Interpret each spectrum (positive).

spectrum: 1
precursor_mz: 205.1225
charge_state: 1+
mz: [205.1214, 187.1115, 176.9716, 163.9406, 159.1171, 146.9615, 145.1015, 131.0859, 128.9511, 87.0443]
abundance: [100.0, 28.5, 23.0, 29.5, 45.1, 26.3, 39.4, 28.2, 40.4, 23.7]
Ion formula C13H17O2+; adduct and structure open. tR 13.7 min.
Peaks: 87.0443 C4H7O2+ (loss of C9H10); 131.0859 C10H11+ (loss of C3H6O2); 145.1015 C11H13+ (loss of C2H4O2); 159.1171 C12H15+ (loss of CH2O2); 187.1115 C13H15O+ (loss of H2O); 205.1214 C13H17O2+ (precursor)

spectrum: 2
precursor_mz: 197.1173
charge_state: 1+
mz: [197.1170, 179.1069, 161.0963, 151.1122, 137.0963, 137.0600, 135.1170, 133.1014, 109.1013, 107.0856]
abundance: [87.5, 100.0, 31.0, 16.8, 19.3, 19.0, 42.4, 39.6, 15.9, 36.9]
[M+H]+ of Loliolide (C11H16O3); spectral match. CC1(C)CC(O)CC2(C)OC(=O)C=C12. Class: Benzofurans. tR 13.7 min.
Peaks: 107.0856 C8H11+ (loss of C3H6O3); 109.1013 C8H13+ (loss of C3H4O3); 133.1014 C10H13+ (loss of CH2O2 + H2O); 135.1170 C10H15+ (loss of CH2O3); 137.0600 C8H9O2+ (loss of C3H8O); 137.0963 C9H13O+ (loss of C2H4O2); 151.1122 C10H15O+ (loss of CH2O2); 161.0963 C11H13O+ (loss of 2 H2O); 179.1069 C11H15O2+ (loss of H2O); 197.1170 C11H17O3+ (precursor)

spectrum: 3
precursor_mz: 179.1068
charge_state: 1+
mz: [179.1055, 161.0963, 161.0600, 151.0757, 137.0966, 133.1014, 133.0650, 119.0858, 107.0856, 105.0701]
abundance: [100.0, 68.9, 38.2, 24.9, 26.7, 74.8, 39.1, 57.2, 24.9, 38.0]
Ion formula C11H15O2+; adduct and structure open. tR 13.7 min.
Peaks: 105.0701 C8H9+ (loss of C3H6O2); 107.0856 C8H11+ (loss of C3H4O2); 119.0858 C9H11+ (loss of C2H4O2); 133.0650 C9H9O+ (loss of C2H6O); 133.1014 C10H13+ (loss of CH2O2); 137.0966 C9H13O+ (loss of C2H2O); 151.0757 C9H11O2+ (loss of C2H4); 161.0963 C11H13O+ (loss of H2O); 179.1055 C11H15O2+ (precursor)

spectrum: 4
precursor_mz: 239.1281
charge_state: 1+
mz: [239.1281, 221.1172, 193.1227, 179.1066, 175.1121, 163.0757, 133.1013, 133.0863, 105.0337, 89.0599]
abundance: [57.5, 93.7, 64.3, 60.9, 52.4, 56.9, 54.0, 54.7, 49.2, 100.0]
Likely formula C13H18O4 ([M+H]+, ion C13H19O4+). tR 13.7 min.
Peaks: 89.0599 C4H9O2+ (loss of C9H10O2); 105.0337 C7H5O+ (loss of C6H14O3); 133.0863 C6H13O3+ (loss of C7H6O); 133.1013 C10H13+ (loss of C3H6O4); 163.0757 C10H11O2+ (loss of C3H8O2); 175.1121 C12H15O+ (loss of CH2O2 + H2O); 179.1066 C11H15O2+ (loss of C2H4O2); 193.1227 C12H17O2+ (loss of CH2O2); 221.1172 C13H17O3+ (loss of H2O); 239.1281 C13H19O4+ (precursor)

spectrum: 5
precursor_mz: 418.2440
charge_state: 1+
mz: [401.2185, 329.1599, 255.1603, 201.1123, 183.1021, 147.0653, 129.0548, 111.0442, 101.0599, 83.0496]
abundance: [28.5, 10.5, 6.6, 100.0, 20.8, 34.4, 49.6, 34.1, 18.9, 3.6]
C20H32O8, [M+NH4]+: (AA-BD)2 cylic or an isomer (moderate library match). O1CCCCOC(=O)CCCCC(=O)OCCCCOC(=O)CCCCC1=O. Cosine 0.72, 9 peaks. tR 13.7 min.
Peaks: 83.0496 C5H7O+; 101.0599 C5H9O2+; 111.0442 C6H7O2+; 129.0548 C6H9O3+; 147.0653 C6H11O4+; 183.1021 C10H15O3+; 201.1123 C10H17O4+; 255.1603 C14H23O4+ (loss of C6H13NO4); 401.2185 C20H33O8+ (loss of NH3)

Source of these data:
Source given for the study: environmental samples
Mass spectrometer: Q Exactive
Study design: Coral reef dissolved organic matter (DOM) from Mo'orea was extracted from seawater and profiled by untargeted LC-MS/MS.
Material: seawater DOM (PPL extract)
Setting: coral reef, Mo'orea
Method: Q Exactive LC-MS/MS, PPL extract
Study: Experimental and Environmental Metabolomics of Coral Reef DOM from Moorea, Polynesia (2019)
